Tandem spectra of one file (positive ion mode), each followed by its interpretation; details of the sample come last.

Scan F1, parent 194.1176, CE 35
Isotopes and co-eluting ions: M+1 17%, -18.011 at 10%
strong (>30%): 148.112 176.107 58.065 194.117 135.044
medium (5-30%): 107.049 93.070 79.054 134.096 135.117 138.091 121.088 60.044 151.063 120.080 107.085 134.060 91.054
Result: Likely formula C11H15NO2 ([M+H]+, ion C11H16NO2+). Confidence 0.82. Elutes at 13.0 min.
Assigned peaks: m/z 194.117 precursor; m/z 176.107 C11H14NO+ (H2O lost); m/z 148.112 C10H14N+ (CH2O2 lost); m/z 138.091 C8H12NO+ (C3H4O lost); m/z 135.117 C10H15+ (CHNO2 lost); m/z 135.044 C8H7O2+ (C3H9N lost); m/z 134.096 C9H12N+ (C2H4O2 lost); m/z 134.060 C8H8NO+ (C3H8O lost); m/z 120.080 C8H10N+ (C3H6O2 lost); m/z 107.085 C8H11+ (C3H5NO2 lost); m/z 107.049 C7H7O+ (C4H9NO lost); m/z 93.070 C7H9+; m/z 91.054 C7H7+; m/z 79.054 C6H7+; m/z 60.044 C2H6NO+; m/z 58.065 C3H8N+

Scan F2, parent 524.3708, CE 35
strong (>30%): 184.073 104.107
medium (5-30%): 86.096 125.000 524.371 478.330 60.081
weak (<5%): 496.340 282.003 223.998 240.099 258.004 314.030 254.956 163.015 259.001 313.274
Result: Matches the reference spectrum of LPC 18:0: C26H55NO7P, ion [M]+. Compound class: lysophosphatidylcholine. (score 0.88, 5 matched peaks). Elutes at 13.2 min.
Assigned peaks: m/z 524.371 precursor; m/z 184.073 C5H15NO4P+; m/z 125.000 C2H6O4P+; m/z 104.107 C5H14NO+; m/z 86.096 C5H12N+; m/z 60.081 C3H10N+

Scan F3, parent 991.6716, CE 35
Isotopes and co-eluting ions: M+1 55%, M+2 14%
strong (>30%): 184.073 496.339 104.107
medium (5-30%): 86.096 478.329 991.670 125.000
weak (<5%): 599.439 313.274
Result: Ion formula C48H101N2O14P2+; adduct and structure open. Likely class: Glycerophospholipids. Confidence 0.98. Elutes at 13.2 min.
Assigned peaks: m/z 991.670 precursor; m/z 184.073 C5H15NO4P+; m/z 125.000 C2H6O4P+; m/z 104.107 C5H14NO+; m/z 86.096 C5H12N+

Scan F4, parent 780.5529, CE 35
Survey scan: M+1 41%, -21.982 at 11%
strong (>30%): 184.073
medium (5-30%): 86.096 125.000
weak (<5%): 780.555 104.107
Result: Likely formula C44H78NO8P ([M+H]+, ion C44H79NO8P+). Likely class: Glycerophospholipids. Confidence 1.00. Elutes at 13.2 min.
Assigned peaks: m/z 780.555 precursor; m/z 184.073 C5H15NO4P+; m/z 125.000 C2H6O4P+; m/z 86.096 C5H12N+

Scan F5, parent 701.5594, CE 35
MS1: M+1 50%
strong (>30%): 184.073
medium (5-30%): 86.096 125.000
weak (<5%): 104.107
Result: Lipid SM 34:2;O2 (C39H77N2O6P, [M+H]+); chains and positions are not fixed. Confidence 0.97. Elutes at 13.3 min.
Assigned peaks: m/z 184.073 C5H15NO4P+; m/z 125.000 C2H6O4P+; m/z 86.096 C5H12N+

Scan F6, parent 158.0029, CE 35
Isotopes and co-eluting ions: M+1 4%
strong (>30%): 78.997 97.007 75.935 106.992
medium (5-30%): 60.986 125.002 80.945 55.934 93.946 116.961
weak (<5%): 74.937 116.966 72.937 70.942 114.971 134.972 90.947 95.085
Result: Not annotated. Elutes at 14.6 min.

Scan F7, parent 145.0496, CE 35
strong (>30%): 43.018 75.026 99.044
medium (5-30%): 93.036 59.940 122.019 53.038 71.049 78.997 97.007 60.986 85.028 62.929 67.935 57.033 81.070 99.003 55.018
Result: Ion formula C6H9O4+; adduct and structure open. Confidence 1.00. Elutes at 14.9 min.
Assigned peaks: m/z 99.044 C5H7O2+ (CH2O2 lost); m/z 85.028 C4H5O2+ (C2H4O2 lost); m/z 71.049 C4H7O+ (C2H2O3 lost); m/z 57.033 C3H5O+ (C3H4O3 lost); m/z 55.018 C3H3O+ (C3H6O3 lost); m/z 53.038 C4H5+ (C2H4O4 lost); m/z 43.018 C2H3O+

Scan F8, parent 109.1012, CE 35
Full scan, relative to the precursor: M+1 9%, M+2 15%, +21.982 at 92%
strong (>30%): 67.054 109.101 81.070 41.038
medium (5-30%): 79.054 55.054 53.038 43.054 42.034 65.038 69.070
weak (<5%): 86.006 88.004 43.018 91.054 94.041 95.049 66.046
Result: Ion formula C8H13+; adduct and structure open. Confidence 0.99. Elutes at 15.0 min.
Assigned peaks: m/z 109.101 precursor; m/z 81.070 C6H9+ (C2H4 lost); m/z 79.054 C6H7+ (C2H6 lost); m/z 69.070 C5H9+ (C3H4 lost); m/z 67.054 C5H7+ (C3H6 lost); m/z 65.038 C5H5+ (C3H8 lost); m/z 55.054 C4H7+ (C4H6 lost); m/z 53.038 C4H5+ (C4H8 lost); m/z 43.054 C3H7+ (C5H6 lost); m/z 41.038 C3H5+ (C5H8 lost)

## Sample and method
Species: Homo sapiens
Instrument: Thermo Orbitrap Fusion Lumos Tribrid
Sample: treatment: CD19 CAR T cell therapy; material: bone marrow serum; time: day 28 after CAR T infusion; clinical group: leukemia, short-term responder to CD19 CAR T therapy; method: reversed-phase positive; outcome: Short term responders
Study: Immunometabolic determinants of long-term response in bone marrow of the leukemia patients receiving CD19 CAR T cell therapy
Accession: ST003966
